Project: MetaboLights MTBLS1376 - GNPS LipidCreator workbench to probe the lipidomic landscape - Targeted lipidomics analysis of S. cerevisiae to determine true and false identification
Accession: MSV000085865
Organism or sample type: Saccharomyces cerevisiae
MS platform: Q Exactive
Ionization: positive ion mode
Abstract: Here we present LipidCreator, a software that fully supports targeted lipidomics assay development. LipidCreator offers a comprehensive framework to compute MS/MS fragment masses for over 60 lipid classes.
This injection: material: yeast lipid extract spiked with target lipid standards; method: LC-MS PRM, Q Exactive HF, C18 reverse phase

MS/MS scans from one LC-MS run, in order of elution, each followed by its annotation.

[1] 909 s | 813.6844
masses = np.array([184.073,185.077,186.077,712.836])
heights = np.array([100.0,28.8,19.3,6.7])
assignment = ["C5H15NO4P+","","",""]
Result: sphingomyelin; SM 42:2;O2; C47H93N2O6P; [M+H]+.

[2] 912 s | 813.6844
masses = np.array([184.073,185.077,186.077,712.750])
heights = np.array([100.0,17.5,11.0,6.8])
assignment = ["C5H15NO4P+","","",""]
Result: Fragments are those of a sphingomyelin. Mass fits SM 42:2;O2, C47H93N2O6P, as [M+H]+.

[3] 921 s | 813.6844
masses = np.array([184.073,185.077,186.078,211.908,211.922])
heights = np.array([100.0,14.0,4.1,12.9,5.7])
assignment = ["C5H15NO4P+","","","",""]
Result: sphingomyelin; SM 42:2;O2; C47H93N2O6P; [M+H]+. Only the total of carbons and double bonds is known.

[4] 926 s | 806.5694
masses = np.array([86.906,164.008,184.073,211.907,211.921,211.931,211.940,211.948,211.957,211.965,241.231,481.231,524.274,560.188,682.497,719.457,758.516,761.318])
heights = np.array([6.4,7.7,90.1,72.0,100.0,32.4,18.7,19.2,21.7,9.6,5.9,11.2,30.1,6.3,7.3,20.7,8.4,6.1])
assignment = ["","","C5H15NO4P+","","","","","","","","","","","","","","",""]
Result: Level 3: PC 38:6 | C46H80NO8P | [M+H]+. Sum composition; the individual chains are not resolved.

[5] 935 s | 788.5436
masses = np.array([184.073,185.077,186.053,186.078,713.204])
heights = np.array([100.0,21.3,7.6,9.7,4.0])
assignment = ["C5H15NO4P+","","C4H13NO5P+","",""]
Result: [M+H]+ of PS 36:2, C42H78NO10P.

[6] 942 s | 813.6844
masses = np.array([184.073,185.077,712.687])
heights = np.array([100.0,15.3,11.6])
assignment = ["C5H15NO4P+","",""]
Result: Fragments are those of a sphingomyelin. Mass fits SM 42:2;O2, C47H93N2O6P, as [M+H]+. Sum composition; the individual chains are not resolved.

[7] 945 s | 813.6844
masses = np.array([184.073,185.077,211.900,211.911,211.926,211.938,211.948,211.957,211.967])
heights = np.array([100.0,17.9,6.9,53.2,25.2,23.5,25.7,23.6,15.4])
assignment = ["C5H15NO4P+","","","","","","","",""]
Result: sphingomyelin; SM 42:2;O2; C47H93N2O6P; [M+H]+.

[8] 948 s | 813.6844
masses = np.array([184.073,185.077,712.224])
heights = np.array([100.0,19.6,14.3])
assignment = ["C5H15NO4P+","",""]
Result: [M+H]+ of SM 42:2;O2, C47H93N2O6P (rule-based lipid annotation). Sum composition; the individual chains are not resolved.

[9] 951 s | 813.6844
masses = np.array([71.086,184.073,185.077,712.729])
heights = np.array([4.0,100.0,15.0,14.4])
assignment = ["C5H11+","C5H15NO4P+","",""]
Result: [M+H]+ of SM 42:2;O2, C47H93N2O6P (rule-based lipid annotation). Only the total of carbons and double bonds is known.

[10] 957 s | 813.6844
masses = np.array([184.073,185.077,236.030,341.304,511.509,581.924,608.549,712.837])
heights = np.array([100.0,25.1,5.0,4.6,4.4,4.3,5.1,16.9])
assignment = ["C5H15NO4P+","","","","C33H67O3+","","",""]
Result: sphingomyelin; SM 42:2;O2; C47H93N2O6P; [M+H]+. Sum composition; the individual chains are not resolved.

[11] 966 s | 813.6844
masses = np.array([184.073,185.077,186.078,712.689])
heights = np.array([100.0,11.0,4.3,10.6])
assignment = ["C5H15NO4P+","","",""]
Result: Fragments are those of a sphingomyelin. Mass fits SM 42:2;O2, C47H93N2O6P, as [M+H]+. Sum composition; the individual chains are not resolved.

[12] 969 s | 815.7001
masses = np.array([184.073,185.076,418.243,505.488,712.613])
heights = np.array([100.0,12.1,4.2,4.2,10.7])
assignment = ["C5H15NO4P+","","","",""]
Result: Level 3: SM 42:1;O2 | C47H95N2O6P | [M+H]+. Sum composition; the individual chains are not resolved.

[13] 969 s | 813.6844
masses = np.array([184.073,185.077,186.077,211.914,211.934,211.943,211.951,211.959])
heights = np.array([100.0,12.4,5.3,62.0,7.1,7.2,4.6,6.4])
assignment = ["C5H15NO4P+","","","","","","",""]
Result: Fragments are those of a sphingomyelin. Mass fits SM 42:2;O2, C47H93N2O6P, as [M+H]+.

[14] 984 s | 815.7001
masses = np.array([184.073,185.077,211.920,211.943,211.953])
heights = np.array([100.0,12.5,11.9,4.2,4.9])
assignment = ["C5H15NO4P+","","","",""]
Result: SM 42:1;O2, C47H95N2O6P, [M+H]+; sphingomyelin by its class-specific fragments.

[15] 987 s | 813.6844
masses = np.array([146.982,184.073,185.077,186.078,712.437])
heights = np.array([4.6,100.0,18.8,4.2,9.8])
assignment = ["","C5H15NO4P+","","",""]
Result: Likely formula C47H93N2O6P ([M+H]+, ion C47H94N2O6P+). Likely class: Sphingolipids.

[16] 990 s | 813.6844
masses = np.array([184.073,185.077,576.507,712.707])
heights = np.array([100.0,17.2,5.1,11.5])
assignment = ["C5H15NO4P+","","",""]
Result: SM 42:2;O2, C47H93N2O6P, [M+H]+; sphingomyelin by its class-specific fragments.

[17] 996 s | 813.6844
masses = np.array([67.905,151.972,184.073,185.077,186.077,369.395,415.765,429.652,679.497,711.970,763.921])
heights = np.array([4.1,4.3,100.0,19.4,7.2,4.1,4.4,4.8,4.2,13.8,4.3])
assignment = ["","","C5H15NO4P+","","","","","","","",""]
Result: Lipid: SM 42:2;O2 (C47H93N2O6P, [M+H]+). Only the total of carbons and double bonds is known.

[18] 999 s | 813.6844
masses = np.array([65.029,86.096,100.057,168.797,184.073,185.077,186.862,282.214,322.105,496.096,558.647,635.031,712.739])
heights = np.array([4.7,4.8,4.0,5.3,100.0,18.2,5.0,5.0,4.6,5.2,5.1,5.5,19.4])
assignment = ["","C5H12N+","","","C5H15NO4P+","","","","","","","",""]
Result: Level 3: SM 42:2;O2 | C47H93N2O6P | [M+H]+. Only the total of carbons and double bonds is known.

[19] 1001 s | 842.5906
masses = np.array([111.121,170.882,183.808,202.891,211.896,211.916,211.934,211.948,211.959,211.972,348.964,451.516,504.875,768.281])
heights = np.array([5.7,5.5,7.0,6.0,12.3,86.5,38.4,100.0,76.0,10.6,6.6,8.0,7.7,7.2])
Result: No annotation.

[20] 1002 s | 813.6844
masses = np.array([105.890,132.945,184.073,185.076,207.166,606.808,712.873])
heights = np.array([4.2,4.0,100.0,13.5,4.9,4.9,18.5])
assignment = ["","","C5H15NO4P+","","","",""]
Result: SM 42:2;O2, C47H93N2O6P, [M+H]+; sphingomyelin by its class-specific fragments. Sum composition; the individual chains are not resolved.

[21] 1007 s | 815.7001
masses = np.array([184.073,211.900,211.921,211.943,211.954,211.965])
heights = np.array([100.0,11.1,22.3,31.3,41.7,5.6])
assignment = ["C5H15NO4P+","","","","",""]
Result: Fragments are those of a sphingomyelin. Mass fits SM 42:1;O2, C47H95N2O6P, as [M+H]+. Only the total of carbons and double bonds is known.

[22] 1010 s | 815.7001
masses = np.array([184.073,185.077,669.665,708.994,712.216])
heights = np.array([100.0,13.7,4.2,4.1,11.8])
assignment = ["C5H15NO4P+","","C45H85N2O+ (loss of C2H11O5P)","",""]
Result: SM 42:1;O2, C47H95N2O6P, [M+H]+; sphingomyelin by its class-specific fragments.

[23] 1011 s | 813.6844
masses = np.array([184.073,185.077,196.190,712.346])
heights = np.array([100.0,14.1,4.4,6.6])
assignment = ["C5H15NO4P+","","",""]
Result: SM 42:2;O2, C47H93N2O6P, [M+H]+; sphingomyelin by its class-specific fragments. Only the total of carbons and double bonds is known.

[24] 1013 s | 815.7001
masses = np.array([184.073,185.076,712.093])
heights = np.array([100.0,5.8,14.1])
assignment = ["C5H15NO4P+","",""]
Result: Fragments are those of a sphingomyelin. Mass fits SM 42:1;O2, C47H95N2O6P, as [M+H]+.

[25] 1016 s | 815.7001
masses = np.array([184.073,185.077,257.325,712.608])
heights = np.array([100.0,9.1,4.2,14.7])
assignment = ["C5H15NO4P+","","",""]
Result: SM 42:1;O2, C47H95N2O6P, [M+H]+; sphingomyelin by its class-specific fragments.

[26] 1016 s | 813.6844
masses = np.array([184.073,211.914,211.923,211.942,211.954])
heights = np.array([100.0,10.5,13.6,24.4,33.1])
assignment = ["C5H15NO4P+","","","",""]
Result: Fragments are those of a sphingomyelin. Mass fits SM 42:2;O2, C47H93N2O6P, as [M+H]+.

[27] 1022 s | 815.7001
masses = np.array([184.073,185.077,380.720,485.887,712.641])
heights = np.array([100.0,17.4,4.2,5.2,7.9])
assignment = ["C5H15NO4P+","","","",""]
Result: Lipid: SM 42:1;O2 (C47H95N2O6P, [M+H]+). Sum composition; the individual chains are not resolved.

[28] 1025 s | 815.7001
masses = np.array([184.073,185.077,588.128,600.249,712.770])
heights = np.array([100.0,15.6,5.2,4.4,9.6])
assignment = ["C5H15NO4P+","","","",""]
Result: Fragments are those of a sphingomyelin. Mass fits SM 42:1;O2, C47H95N2O6P, as [M+H]+.

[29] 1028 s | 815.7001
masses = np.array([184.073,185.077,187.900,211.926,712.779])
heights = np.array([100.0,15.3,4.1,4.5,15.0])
assignment = ["C5H15NO4P+","","","",""]
Result: Fragments are those of a sphingomyelin. Mass fits SM 42:1;O2, C47H95N2O6P, as [M+H]+. Only the total of carbons and double bonds is known.
